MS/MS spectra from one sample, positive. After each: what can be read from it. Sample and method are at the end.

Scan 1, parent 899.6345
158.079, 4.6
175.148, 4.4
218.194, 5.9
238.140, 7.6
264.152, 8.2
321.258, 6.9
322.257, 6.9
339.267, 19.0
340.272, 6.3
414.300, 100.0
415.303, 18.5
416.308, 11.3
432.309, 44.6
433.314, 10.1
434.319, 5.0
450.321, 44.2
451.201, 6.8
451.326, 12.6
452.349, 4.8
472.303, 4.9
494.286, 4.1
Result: The ion is C52H87N2O10+. Likely class: Steroids and steroid derivatives. (p = 1.00). It comes off at 5.3 min.
Peak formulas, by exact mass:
m/z 175.148 C13H19+
m/z 321.258 C24H33+
m/z 322.257 C16H36NO5+
m/z 339.267 C24H35O+
m/z 414.300 C26H40NO3+
m/z 416.308 C30H40O+•
m/z 432.309 C26H42NO4+
m/z 450.321 C26H44NO5+
m/z 451.201 C29H27N2O3+
m/z 472.303 C28H42NO5+

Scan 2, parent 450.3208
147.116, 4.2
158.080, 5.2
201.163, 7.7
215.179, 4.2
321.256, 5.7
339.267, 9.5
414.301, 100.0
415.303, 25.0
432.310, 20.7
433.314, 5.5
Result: Neutral formula C26H43NO5 ([M+H]+); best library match Glycoursodeoxycholic acid, SMILES CC(CCC(=O)NCC(=O)O)C1CCC2C3C(O)CC4CC(O)CCC4(C)C3CCC12C. Class: Lipids and lipid-like molecules > Steroids and steroid derivatives. It comes off at 5.3 min.
Peak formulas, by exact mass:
m/z 147.116 C11H15+
m/z 158.080 C7H12NO3+ (piece *C(C)CCC(=O)NCC(=O)O)
m/z 201.163 C15H21+
m/z 215.179 C16H23+
m/z 321.256 C24H33+
m/z 339.267 C24H35O+
m/z 414.301 C26H40NO3+ loss of 2 H2O
m/z 432.310 C26H42NO4+ loss of H2O

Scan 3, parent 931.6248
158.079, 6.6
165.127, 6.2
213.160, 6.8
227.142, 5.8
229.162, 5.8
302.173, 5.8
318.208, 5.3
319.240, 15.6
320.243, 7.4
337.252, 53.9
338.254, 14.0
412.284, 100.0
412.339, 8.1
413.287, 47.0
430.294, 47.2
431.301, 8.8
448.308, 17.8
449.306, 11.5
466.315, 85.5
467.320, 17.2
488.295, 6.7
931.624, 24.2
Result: The ion is C52H87N2O12+. Likely class: Steroids and steroid derivatives. (p = 1.00). It comes off at 4.8 min.
Peak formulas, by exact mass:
m/z 165.127 C11H17O+
m/z 213.160 C11H21N2O2+
m/z 227.142 C16H19O+
m/z 319.240 C24H31+
m/z 337.252 C24H33O+
m/z 412.284 C26H38NO3+
m/z 430.294 C26H40NO4+
m/z 431.301 C23H43O7+
m/z 448.308 C29H40N2O2+•
m/z 449.306 C30H41O3+
m/z 466.315 C26H44NO6+
m/z 488.295 C35H38NO+
m/z 931.624 C52H87N2O12+ precursor

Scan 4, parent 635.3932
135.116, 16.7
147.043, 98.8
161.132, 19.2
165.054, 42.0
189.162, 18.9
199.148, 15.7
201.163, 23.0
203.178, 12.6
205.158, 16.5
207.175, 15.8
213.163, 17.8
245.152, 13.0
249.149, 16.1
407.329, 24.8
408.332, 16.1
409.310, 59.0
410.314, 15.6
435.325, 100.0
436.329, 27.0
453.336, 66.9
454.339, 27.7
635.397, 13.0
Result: C39H55O7+; most likely C39H54O7 as [M+H]+. No structure assigned. (p = 0.92). It comes off at 7.5 min.
Peak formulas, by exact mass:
m/z 135.116 C10H15+
m/z 147.043 C9H7O2+
m/z 161.132 C12H17+
m/z 165.054 C9H9O3+
m/z 199.148 C15H19+
m/z 201.163 C15H21+
m/z 205.158 C14H21O+
m/z 207.175 C14H23O+
m/z 213.163 C16H21+
m/z 249.149 C15H21O3+
m/z 407.329 C29H43O+
m/z 409.310 C28H41O2+
m/z 435.325 C30H43O2+
m/z 453.336 C30H45O3+
m/z 635.397 C39H55O7+ precursor

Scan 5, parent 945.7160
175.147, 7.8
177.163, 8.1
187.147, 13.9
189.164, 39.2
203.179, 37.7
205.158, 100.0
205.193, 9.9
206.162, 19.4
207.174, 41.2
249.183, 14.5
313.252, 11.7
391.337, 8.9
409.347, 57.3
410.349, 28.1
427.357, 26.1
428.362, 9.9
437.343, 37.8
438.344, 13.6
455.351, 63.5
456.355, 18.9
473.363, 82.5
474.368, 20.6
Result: The ion is C60H97O8+. Likely class: Prenol lipids. (p = 0.97). It comes off at 7.4 min.
Peak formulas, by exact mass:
m/z 175.147 C13H19+
m/z 177.163 C13H21+
m/z 187.147 C14H19+
m/z 189.164 C14H21+
m/z 203.179 C15H23+
m/z 205.158 C14H21O+
m/z 207.174 C14H23O+
m/z 249.183 C16H25O2+
m/z 313.252 C22H33O+
m/z 391.337 C29H43+
m/z 409.347 C29H45O+
m/z 427.357 C29H47O2+
m/z 437.343 C30H45O2+
m/z 455.351 C30H47O3+
m/z 473.363 C30H49O4+

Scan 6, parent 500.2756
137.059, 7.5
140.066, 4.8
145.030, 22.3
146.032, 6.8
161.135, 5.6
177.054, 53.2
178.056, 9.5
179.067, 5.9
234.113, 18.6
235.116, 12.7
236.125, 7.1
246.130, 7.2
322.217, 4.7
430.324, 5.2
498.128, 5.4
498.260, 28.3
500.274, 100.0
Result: C27H38N3O6+; most likely C27H37N3O6 as [M+H]+. No structure assigned. (p = 0.93). It comes off at 3.7 min.
Possible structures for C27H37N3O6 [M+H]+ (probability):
COc1cc(C=CC(=O)NCCCNCCCCNC(=O)CCc2ccc(O)c(OC)c2)ccc1O (in silico) 8%
COc1cc(C=CC(=O)NCCCCNCCCNC(=O)CCc2ccc(O)c(OC)c2)ccc1O (in silico) 8%
COc1cc(C=CC(=O)NCCCCNCCCNC(O)C=Cc2ccc(O)c(OC)c2)ccc1O 6%
something else 78%
Peak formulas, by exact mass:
m/z 137.059 C8H9O2+
m/z 177.054 C10H9O3+
m/z 179.067 C5H11N2O5+
m/z 234.113 C13H16NO3+
m/z 322.217 C22H28NO+
m/z 500.274 C27H38N3O6+ precursor

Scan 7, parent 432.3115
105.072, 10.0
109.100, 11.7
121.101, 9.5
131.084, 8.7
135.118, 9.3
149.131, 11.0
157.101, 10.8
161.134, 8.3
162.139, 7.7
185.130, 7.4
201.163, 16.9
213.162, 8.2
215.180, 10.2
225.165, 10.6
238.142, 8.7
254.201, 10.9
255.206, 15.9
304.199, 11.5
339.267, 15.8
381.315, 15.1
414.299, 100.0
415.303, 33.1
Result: The ion is C26H42NO4+. May be an in-source fragment. (p = 1.00). It comes off at 5.3 min.
Peak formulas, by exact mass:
m/z 121.101 C9H13+
m/z 131.084 C10H11+
m/z 157.101 C12H13+
m/z 201.163 C15H21+
m/z 215.180 C16H23+
m/z 254.201 C19H26+•
m/z 339.267 C24H35O+ loss of C2H7NO3
m/z 414.299 C26H40NO3+ loss of H2O

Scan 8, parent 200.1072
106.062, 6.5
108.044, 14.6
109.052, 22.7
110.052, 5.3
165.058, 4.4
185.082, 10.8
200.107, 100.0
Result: C13H14NO+; most likely C13H13NO as [M+H]+. No structure assigned. Likely class: Benzene and substituted derivatives. (p = 0.98). It comes off at 5.2 min.
Peak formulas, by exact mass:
m/z 108.044 C6H6NO+ loss of C7H8
m/z 109.052 C6H7NO+•
m/z 185.082 C12H11NO+•
m/z 200.107 C13H14NO+ precursor

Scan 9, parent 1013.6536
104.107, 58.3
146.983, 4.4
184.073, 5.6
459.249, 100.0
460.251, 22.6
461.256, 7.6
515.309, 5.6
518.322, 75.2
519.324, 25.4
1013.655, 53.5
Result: The ion is C48H100N2NaO14P2+. Likely class: Glycerophospholipids. (p = 0.99). It comes off at 6.9 min.
Peak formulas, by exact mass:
m/z 104.107 C5H14NO+
m/z 146.983 C2H5NaO4P+
m/z 1013.655 C48H100N2NaO14P2+ precursor

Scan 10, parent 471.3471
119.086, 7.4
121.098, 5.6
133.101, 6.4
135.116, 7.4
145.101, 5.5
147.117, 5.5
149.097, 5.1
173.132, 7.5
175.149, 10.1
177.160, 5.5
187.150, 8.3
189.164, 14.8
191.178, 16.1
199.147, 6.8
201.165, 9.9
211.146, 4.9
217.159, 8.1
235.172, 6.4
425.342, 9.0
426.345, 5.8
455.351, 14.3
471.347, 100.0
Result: The ion is C30H47O4+. Likely class: Prenol lipids. (p = 1.00). It comes off at 7.3 min.
Possible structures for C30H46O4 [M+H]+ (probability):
enoxolone, CC1(C(=O)O)CCC2(C)CCC3(C)C(=CC(=O)C4C5(C)CCC(O)C(C)(C)C5CCC43C)C2C1 7%
CC1(OC=O)CCC2(C)CCC3(C)C(=CC(=O)C4C5(C)CCC(O)C(C)(C)C5CCC43C)C2C1 5%
C=C(C)C1CCC2(C(=O)O)CCC3(C)C(CCC4C5(C)CCC(=O)C(C)(CO)C5CCC43C)C12 3%
something else 85%
Peak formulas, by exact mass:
m/z 119.086 C9H11+
m/z 133.101 C10H13+
m/z 135.116 C10H15+
m/z 145.101 C11H13+
m/z 147.117 C11H15+
m/z 173.132 C13H17+
m/z 175.149 C13H19+
m/z 189.164 C14H21+
m/z 191.178 C14H23+
m/z 217.159 C15H21O+
m/z 425.342 C29H45O2+ loss of CH2O2

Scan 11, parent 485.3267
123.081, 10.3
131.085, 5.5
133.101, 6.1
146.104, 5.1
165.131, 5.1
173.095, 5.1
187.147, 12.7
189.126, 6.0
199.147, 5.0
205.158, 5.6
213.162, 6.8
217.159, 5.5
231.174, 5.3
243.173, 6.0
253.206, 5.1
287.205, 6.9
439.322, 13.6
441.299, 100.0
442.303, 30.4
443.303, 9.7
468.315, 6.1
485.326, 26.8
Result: The ion is C30H45O5+. (p = 0.98). It comes off at 5.5 min.
Possible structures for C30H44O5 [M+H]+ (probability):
CC1(C(=O)O)CCC2(C)CCC3(C)C(=CC(=O)C4C5(C)CCC(=O)OC(C)(C)C5CCC43C)C2C1 9%
CC1(C(=O)O)CCC2(C)CCC3(C)C(CC(=O)C4C5(C)C=C(O)C(=O)C(C)(C)C5CCC43C)C2C1 5%
something else 86%
Peak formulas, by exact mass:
m/z 123.081 C8H11O+
m/z 131.085 C10H11+
m/z 133.101 C10H13+
m/z 173.095 C12H13O+
m/z 187.147 C14H19+
m/z 199.147 C15H19+
m/z 205.158 C14H21O+
m/z 213.162 C16H21+
m/z 217.159 C15H21O+
m/z 231.174 C16H23O+
m/z 243.173 C17H23O+
m/z 439.322 C29H43O3+ loss of CH2O2
m/z 441.299 C28H41O4+ loss of C2H4O
m/z 485.326 C30H45O5+ precursor

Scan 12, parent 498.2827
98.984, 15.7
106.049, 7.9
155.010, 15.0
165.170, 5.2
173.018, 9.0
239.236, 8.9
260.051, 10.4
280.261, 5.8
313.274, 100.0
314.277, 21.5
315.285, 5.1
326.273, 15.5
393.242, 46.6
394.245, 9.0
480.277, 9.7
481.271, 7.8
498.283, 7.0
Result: The ion is C22H45NO9P+. Likely class: Glycerophospholipids. (p = 1.00). It comes off at 6.6 min.
Peak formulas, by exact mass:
m/z 98.984 H4O4P+
m/z 106.049 C3H8NO3+
m/z 155.010 C3H8O5P+
m/z 239.236 C16H31O+
m/z 313.274 C19H37O3+
m/z 393.242 C19H38O6P+
m/z 498.283 C22H45NO9P+ precursor

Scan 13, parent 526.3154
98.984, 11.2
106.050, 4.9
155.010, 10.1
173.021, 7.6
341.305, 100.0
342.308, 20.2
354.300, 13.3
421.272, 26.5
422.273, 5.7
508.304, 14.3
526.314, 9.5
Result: The ion is C24H49NO9P+. Likely class: Glycerophospholipids. (p = 1.00). It comes off at 7.7 min.
Peak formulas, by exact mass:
m/z 98.984 H4O4P+
m/z 106.050 C3H8NO3+
m/z 155.010 C3H8O5P+
m/z 173.021 C3H10O6P+
m/z 341.305 C21H41O3+
m/z 354.300 C21H40NO3+
m/z 421.272 C21H42O6P+
m/z 508.304 C24H47NO8P+ loss of H2O
m/z 526.314 C24H49NO9P+ precursor

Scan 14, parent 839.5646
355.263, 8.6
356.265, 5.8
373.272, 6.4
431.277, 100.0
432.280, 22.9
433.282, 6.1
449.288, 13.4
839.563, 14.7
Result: The ion is C48H80NaO10+. Likely class: Steroids and steroid derivatives. (p = 1.00). It comes off at 4.7 min.
Peak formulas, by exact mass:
m/z 355.263 C24H35O2+
m/z 839.563 C48H80NaO10+ precursor

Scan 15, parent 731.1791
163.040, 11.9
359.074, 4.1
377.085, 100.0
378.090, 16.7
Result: The ion is C32H36NaO18+. Likely class: Organooxygen compounds. (p = 1.00). It comes off at 3.0 min.
Peak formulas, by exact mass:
m/z 163.040 C9H7O3+

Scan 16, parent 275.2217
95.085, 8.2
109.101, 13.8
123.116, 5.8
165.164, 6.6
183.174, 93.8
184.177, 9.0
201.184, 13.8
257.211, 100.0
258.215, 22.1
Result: The ion is C15H31O4+. Likely class: Glycerolipids. (p = 1.00). It comes off at 6.8 min.
Peak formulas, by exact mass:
m/z 95.085 C7H11+
m/z 109.101 C8H13+
m/z 123.116 C9H15+
m/z 165.164 C12H21+
m/z 183.174 C12H23O+ loss of C3H8O3
m/z 201.184 C12H25O2+ loss of C3H6O2
m/z 257.211 C15H29O3+ loss of H2O

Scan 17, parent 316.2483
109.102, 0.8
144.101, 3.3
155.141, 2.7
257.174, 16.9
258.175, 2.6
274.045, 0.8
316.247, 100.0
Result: The ion is C17H34NO4+. Likely class: Fatty Acyls. (p = 0.99). It comes off at 5.0 min.
Peak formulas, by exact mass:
m/z 144.101 C7H14NO2+
m/z 257.174 C14H25O4+ loss of C3H9N
m/z 316.247 C17H34NO4+ precursor

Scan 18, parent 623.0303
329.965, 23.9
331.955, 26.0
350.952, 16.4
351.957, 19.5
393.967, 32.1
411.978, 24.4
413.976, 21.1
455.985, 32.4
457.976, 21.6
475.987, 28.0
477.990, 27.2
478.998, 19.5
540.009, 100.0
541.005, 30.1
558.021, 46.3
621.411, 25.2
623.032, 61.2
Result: No annotation. It comes off at 5.7 min.

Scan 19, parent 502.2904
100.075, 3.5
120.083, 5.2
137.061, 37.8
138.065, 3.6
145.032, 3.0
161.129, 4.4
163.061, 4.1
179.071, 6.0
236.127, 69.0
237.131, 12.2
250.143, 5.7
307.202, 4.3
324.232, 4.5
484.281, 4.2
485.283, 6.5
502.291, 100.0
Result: C27H40N3O6+; most likely C27H39N3O6 as [M+H]+. No structure assigned. Likely class: Phenols. (p = 0.98). It comes off at 3.6 min.
Possible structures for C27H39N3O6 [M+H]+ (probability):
COc1cc(CCC(=O)NCCCCNCCCNC(=O)CCc2ccc(O)c(OC)c2)ccc1O (in silico) 20%
COc1ccc(CCC(=O)NCCCCNCCCNC(=O)CCc2ccc(OC)c(O)c2)cc1O (in silico) 4%
something else 76%
Peak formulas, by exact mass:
m/z 100.075 C5H10NO+
m/z 161.129 C7H17N2O2+
m/z 179.071 C10H11O3+
m/z 236.127 C13H18NO3+
m/z 250.143 C14H20NO3+
m/z 307.202 C17H27N2O3+
m/z 324.232 C22H30NO+
m/z 484.281 C27H38N3O5+ loss of H2O
m/z 502.291 C27H40N3O6+ precursor

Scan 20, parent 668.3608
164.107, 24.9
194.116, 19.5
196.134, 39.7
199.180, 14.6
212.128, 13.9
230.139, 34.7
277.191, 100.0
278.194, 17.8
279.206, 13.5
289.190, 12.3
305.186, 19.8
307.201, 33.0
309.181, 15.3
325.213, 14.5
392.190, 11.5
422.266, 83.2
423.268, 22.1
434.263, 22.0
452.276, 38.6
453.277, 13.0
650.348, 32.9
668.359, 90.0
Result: Formula C39H46FN5O4 ([M+H]+), rings plus double bonds: 19. No structure assigned. It comes off at 3.4 min.
Peak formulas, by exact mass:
m/z 164.107 C10H14NO+
m/z 199.180 C11H23N2O+
m/z 289.190 C17H25N2O2+
m/z 309.181 C16H25N2O4+
m/z 325.213 C17H29N2O4+
m/z 422.266 C25H34N4O2+•
m/z 434.263 C29H35FO2+•
m/z 452.276 C32H35FN+
m/z 650.348 C39H45FN5O3+ loss of H2O
m/z 668.359 C39H47FN5O4+ precursor

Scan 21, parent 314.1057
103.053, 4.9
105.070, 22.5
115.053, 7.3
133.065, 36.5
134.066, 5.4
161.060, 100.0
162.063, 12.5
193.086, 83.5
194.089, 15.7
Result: The ion is C14H20NO5S+. (p = 0.99). It comes off at 3.3 min.
Peak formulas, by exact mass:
m/z 105.070 C8H9+
m/z 115.053 C9H7+
m/z 133.065 C9H9O+
m/z 161.060 C10H9O2+
m/z 193.086 C11H13O3+

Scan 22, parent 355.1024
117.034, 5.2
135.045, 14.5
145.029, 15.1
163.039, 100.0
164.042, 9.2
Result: Neutral formula C16H18O9 ([M+H]+); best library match Chlorogenic Acid, SMILES c1(O)cc(C=CC(=O)OC2CC(O)(C(=O)O)CC(O)C2O)ccc1O. Could also be Cryptochlorogenic acid (O=C(C=Cc1ccc(O)c(O)c1)OC1C(O)CC(O)(C(=O)O)CC1O). Compound class: Organooxygen compounds. It comes off at 3.0 min.
Peak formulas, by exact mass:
m/z 117.034 C8H5O+
m/z 135.045 C8H7O2+
m/z 145.029 C9H5O2+
m/z 163.039 C9H7O3+

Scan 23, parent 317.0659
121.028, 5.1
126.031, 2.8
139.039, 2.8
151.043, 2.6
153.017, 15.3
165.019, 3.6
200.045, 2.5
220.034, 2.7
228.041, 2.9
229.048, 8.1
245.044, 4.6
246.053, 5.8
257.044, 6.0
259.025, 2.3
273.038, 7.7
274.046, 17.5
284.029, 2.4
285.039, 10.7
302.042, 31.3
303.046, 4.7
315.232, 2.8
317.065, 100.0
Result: The ion is C16H13O7+. Likely class: Flavonoids. (p = 1.00). It comes off at 4.8 min.
Peak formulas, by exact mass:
m/z 121.028 C7H5O2+
m/z 139.039 C7H7O3+
m/z 153.017 C7H5O4+
m/z 229.048 C13H9O4+ loss of C3H4O3
m/z 245.044 C13H9O5+ loss of C3H4O2
m/z 246.053 C13H10O5+•
m/z 257.044 C14H9O5+ loss of C2H4O2
m/z 259.025 C13H7O6+ loss of C3H6O
m/z 273.038 C14H9O6+ loss of C2H4O
m/z 274.046 C14H10O6+•
m/z 285.039 C15H9O6+ loss of CH4O
m/z 302.042 C15H10O7+•
m/z 317.065 C16H13O7+ precursor

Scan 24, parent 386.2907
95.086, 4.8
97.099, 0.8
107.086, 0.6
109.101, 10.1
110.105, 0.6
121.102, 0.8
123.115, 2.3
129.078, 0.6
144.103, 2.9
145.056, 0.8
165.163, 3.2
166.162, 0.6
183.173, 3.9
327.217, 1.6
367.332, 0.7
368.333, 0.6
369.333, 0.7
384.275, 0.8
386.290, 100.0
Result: The ion is C21H40NO5+. (p = 1.00). It comes off at 5.3 min.
Peak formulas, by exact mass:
m/z 95.086 C7H11+
m/z 107.086 C8H11+
m/z 109.101 C8H13+
m/z 121.102 C9H13+
m/z 165.163 C12H21+
m/z 183.173 C12H23O+
m/z 327.217 C18H31O5+ loss of C3H9N
m/z 386.290 C21H40NO5+ precursor

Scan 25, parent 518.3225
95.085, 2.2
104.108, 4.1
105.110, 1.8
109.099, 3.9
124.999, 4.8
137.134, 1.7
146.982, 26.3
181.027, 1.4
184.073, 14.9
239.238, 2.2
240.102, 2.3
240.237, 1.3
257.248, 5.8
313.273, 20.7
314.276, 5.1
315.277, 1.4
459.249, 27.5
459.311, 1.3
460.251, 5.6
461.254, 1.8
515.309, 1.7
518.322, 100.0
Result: The ion is C24H50NNaO7P+. Likely class: Glycerophospholipids. (p = 1.00). It comes off at 6.7 min.
Peak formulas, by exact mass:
m/z 95.085 C7H11+
m/z 104.108 C5H14NO+
m/z 146.982 C2H5NaO4P+
m/z 239.238 C16H31O+
m/z 257.248 C16H33O2+
m/z 313.273 C19H37O3+
m/z 459.249 C21H41NaO7P+ loss of C3H9N
m/z 518.322 C24H50NNaO7P+ precursor

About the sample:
Organism or sample type: Homo sapiens
Instrument: maXis
Study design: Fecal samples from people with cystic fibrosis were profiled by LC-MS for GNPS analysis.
Run details: clinical group: cystic fibrosis; material: feces
Project: CF Fecal study
Tags: cystic fibrosis, fecal
Repository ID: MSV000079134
